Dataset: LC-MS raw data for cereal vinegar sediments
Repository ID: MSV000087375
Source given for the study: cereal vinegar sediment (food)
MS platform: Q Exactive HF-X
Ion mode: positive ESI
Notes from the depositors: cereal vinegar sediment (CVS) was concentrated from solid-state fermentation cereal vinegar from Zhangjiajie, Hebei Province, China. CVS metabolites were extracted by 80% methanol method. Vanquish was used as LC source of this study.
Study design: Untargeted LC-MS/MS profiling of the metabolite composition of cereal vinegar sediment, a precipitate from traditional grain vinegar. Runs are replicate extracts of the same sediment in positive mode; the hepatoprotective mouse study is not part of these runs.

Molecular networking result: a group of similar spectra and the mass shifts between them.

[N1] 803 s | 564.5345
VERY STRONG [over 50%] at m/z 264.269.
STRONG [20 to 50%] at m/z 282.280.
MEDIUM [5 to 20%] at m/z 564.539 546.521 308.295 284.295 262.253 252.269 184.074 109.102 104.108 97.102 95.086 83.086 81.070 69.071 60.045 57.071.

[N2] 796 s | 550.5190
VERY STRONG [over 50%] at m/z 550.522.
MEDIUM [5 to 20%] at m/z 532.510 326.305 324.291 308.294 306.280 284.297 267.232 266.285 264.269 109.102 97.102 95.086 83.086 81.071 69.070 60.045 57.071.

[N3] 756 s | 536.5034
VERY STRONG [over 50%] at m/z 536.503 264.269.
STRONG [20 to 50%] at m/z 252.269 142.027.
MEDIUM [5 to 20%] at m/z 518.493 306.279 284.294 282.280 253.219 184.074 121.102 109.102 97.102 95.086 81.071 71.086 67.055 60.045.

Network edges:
N2 vs N3: delta m/z 14.016, +CH2
N1 vs N3: delta m/z 28.031, +C2H4

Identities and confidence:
N2: Level 3: Cer 18:1;O2/17:1 | C35H67NO3 | [M+H]+.
N3: Cer 18:1;O2/16:1, C34H65NO3, [M+H]+; ceramide by its class-specific fragments. Double-bond positions are not determined.
N1: ceramide; Cer 18:1;O2/18:1; C36H69NO3; [M+H]+. Double-bond positions are not determined.
